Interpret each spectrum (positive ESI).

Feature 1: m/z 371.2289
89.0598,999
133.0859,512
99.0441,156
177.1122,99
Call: Octaethylene glycol, OCCOCCOCCOCCOCCOCCOCCOCCO; C16H34O9, [M+H]+. No standard was run. Likely class: Organooxygen compounds. tR 110 s.
Peaks:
  m/z 89.0598 C4H9O2+
  m/z 99.0441 C5H7O2+
  m/z 133.0859 C6H13O3+
  m/z 177.1122 C8H17O4+
Possible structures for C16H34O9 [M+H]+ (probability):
  0.91 Octaethylene glycol, OCCOCCOCCOCCOCCOCCOCCOCCO
  0.09 other

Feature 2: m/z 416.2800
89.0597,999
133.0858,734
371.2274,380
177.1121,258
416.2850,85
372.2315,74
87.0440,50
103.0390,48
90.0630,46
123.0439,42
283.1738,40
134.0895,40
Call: Unassigned. tR 110 s.

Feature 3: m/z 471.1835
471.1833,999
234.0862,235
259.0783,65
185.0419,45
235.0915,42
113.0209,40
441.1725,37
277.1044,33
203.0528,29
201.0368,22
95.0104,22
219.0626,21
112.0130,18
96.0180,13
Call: C20H32NaO11+; most likely C20H32O11 as [M+Na]+. No structure assigned. tR 110 s.
Peaks:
  m/z 95.0104 C3H4NaO2+
  m/z 113.0209 C3H6NaO3+
  m/z 185.0419 C6H10NaO5+
  m/z 201.0368 C6H10NaO6+
  m/z 203.0528 C6H12NaO6+
  m/z 219.0626 C10H12NaO4+
  m/z 234.0862 C11H15NaO4+•
  m/z 259.0783 C9H16NaO7+
  m/z 277.1044 C13H18NaO5+
  m/z 441.1725 C19H30NaO10+
  m/z 471.1833 C20H32NaO11+ precursor
Possible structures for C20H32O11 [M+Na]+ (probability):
  0.19 COc1cc(CCCO)cc(OC)c1OC(CO)COC1OC(CO)C(O)C(O)C1O (in silico)
  0.13 COc1cc(OC(CO)COC2OC(CO)C(O)C(O)C2O)c(OC)cc1CCCO
  0.68 other

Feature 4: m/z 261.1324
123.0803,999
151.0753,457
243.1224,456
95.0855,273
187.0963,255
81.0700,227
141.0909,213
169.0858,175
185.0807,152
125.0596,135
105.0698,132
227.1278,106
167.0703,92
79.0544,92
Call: C12H21O6+; most likely C12H20O6 as [M+H]+. No structure assigned. tR 111 s.
Peaks:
  m/z 79.0544 C6H7+
  m/z 81.0700 C6H9+
  m/z 95.0855 C7H11+
  m/z 105.0698 C8H9+
  m/z 125.0596 C7H9O2+
  m/z 141.0909 C8H13O2+
  m/z 151.0753 C9H11O2+
  m/z 167.0703 C9H11O3+
  m/z 169.0858 C9H13O3+
  m/z 185.0807 C9H13O4+
  m/z 187.0963 C9H15O4+
  m/z 243.1224 C12H19O5+

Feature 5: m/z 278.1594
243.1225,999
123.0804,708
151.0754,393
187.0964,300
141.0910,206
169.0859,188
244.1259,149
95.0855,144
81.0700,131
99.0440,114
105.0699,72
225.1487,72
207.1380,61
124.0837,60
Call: C12H24NO6+; most likely C12H20O6 as [M+NH4]+. No structure assigned. tR 112 s.
Peaks:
  m/z 81.0700 C6H9+
  m/z 95.0855 C7H11+
  m/z 99.0440 C5H7O2+
  m/z 105.0699 C8H9+
  m/z 141.0910 C8H13O2+
  m/z 151.0754 C9H11O2+
  m/z 169.0859 C9H13O3+
  m/z 187.0964 C9H15O4+
  m/z 243.1225 C12H19O5+

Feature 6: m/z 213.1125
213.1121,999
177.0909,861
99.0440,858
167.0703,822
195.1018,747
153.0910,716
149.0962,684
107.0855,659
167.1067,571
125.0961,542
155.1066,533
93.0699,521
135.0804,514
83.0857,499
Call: Ion formula C11H17O4+; adduct and structure open. tR 114 s.
Peaks:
  m/z 83.0857 C6H11+
  m/z 93.0699 C7H9+
  m/z 99.0440 C5H7O2+
  m/z 107.0855 C8H11+
  m/z 135.0804 C9H11O+
  m/z 149.0962 C10H13O+
  m/z 153.0910 C9H13O2+
  m/z 155.1066 C9H15O2+
  m/z 167.0703 C9H11O3+
  m/z 167.1067 C10H15O2+
  m/z 177.0909 C11H13O2+
  m/z 195.1018 C11H15O3+
  m/z 213.1121 C11H17O4+ precursor

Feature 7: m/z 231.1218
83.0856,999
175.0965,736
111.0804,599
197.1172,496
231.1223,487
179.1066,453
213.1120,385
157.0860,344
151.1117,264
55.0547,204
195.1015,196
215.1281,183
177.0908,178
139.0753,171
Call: C11H19O5+; most likely C11H18O5 as [M+H]+. No structure assigned. tR 114 s.
Peaks:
  m/z 55.0547 C4H7+
  m/z 83.0856 C6H11+
  m/z 111.0804 C7H11O+
  m/z 139.0753 C8H11O2+
  m/z 151.1117 C10H15O+
  m/z 157.0860 C8H13O3+
  m/z 175.0965 C8H15O4+
  m/z 177.0908 C11H13O2+
  m/z 195.1015 C11H15O3+
  m/z 213.1120 C11H17O4+
  m/z 231.1223 C11H19O5+ precursor
Possible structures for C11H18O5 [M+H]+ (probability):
  0.12 8-(oxiran-2-ylmethoxy)-8-oxooctanoic acid, O=C(O)CCCCCCC(=O)OCC1CO1
  0.88 other

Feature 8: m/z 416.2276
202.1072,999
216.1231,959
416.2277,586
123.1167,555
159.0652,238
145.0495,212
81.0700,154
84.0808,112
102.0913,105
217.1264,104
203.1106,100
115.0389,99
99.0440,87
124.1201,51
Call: C20H34NO8+; most likely C20H33NO8 as [M+H]+. No structure assigned. tR 116 s.
Peaks:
  m/z 81.0700 C6H9+
  m/z 84.0808 C5H10N+
  m/z 99.0440 C5H7O2+
  m/z 102.0913 C5H12NO+
  m/z 115.0389 C5H7O3+
  m/z 123.1167 C9H15+
  m/z 145.0495 C6H9O4+
  m/z 159.0652 C7H11O4+
  m/z 202.1072 C9H16NO4+
  m/z 216.1231 C10H18NO4+
  m/z 416.2277 C20H34NO8+ precursor

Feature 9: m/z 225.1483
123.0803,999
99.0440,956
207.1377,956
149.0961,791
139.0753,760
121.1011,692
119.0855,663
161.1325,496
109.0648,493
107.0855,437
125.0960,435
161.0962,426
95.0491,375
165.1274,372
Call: Ion formula C13H21O3+; adduct and structure open. tR 116 s.
Peaks:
  m/z 95.0491 C6H7O+
  m/z 99.0440 C5H7O2+
  m/z 107.0855 C8H11+
  m/z 109.0648 C7H9O+
  m/z 119.0855 C9H11+
  m/z 139.0753 C8H11O2+
  m/z 149.0961 C10H13O+
  m/z 161.0962 C11H13O+
  m/z 161.1325 C12H17+
  m/z 165.1274 C11H17O+
  m/z 207.1377 C13H19O2+

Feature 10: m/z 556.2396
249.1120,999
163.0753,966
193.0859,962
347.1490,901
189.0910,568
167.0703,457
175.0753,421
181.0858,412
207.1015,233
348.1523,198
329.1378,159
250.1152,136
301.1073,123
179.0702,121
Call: C26H38NO12+; most likely C26H34O12 as [M+NH4]+. No structure assigned. tR 117 s.
Peaks:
  m/z 163.0753 C10H11O2+
  m/z 167.0703 C9H11O3+
  m/z 175.0753 C11H11O2+
  m/z 179.0702 C10H11O3+
  m/z 181.0858 C10H13O3+
  m/z 189.0910 C12H13O2+
  m/z 193.0859 C11H13O3+
  m/z 207.1015 C12H15O3+
  m/z 249.1120 C14H17O4+
  m/z 301.1073 C17H17O5+
  m/z 329.1378 C19H21O5+
  m/z 347.1490 C19H23O6+

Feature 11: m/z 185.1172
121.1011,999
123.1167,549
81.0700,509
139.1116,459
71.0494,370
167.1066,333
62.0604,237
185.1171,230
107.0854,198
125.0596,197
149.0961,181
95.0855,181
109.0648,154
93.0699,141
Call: C10H17O3+; most likely C10H16O3 as [M+H]+. No structure assigned. tR 117 s.
Peaks:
  m/z 71.0494 C4H7O+
  m/z 81.0700 C6H9+
  m/z 93.0699 C7H9+
  m/z 95.0855 C7H11+
  m/z 107.0854 C8H11+
  m/z 109.0648 C7H9O+
  m/z 123.1167 C9H15+
  m/z 125.0596 C7H9O2+
  m/z 139.1116 C9H15O+
  m/z 149.0961 C10H13O+
  m/z 167.1066 C10H15O2+
  m/z 185.1171 C10H17O3+ precursor

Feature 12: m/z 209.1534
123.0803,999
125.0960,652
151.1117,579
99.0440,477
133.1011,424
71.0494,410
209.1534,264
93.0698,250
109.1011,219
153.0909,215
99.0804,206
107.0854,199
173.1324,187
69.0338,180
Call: Ion formula C13H21O2+; adduct and structure open. tR 119 s.
Peaks:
  m/z 69.0338 C4H5O+
  m/z 71.0494 C4H7O+
  m/z 93.0698 C7H9+
  m/z 99.0440 C5H7O2+
  m/z 99.0804 C6H11O+
  m/z 107.0854 C8H11+
  m/z 109.1011 C8H13+
  m/z 133.1011 C10H13+
  m/z 151.1117 C10H15O+
  m/z 153.0909 C9H13O2+
  m/z 173.1324 C13H17+
  m/z 209.1534 C13H21O2+ precursor

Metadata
Sample origin: Homo sapiens
MS platform: Q Exactive
Study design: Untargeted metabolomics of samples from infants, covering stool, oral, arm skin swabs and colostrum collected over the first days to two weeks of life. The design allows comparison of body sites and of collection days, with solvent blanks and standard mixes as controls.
Time: day 6
Method: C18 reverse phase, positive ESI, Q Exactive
Extract: ethanol-water (9:1)
Material: arm skin swab
Repository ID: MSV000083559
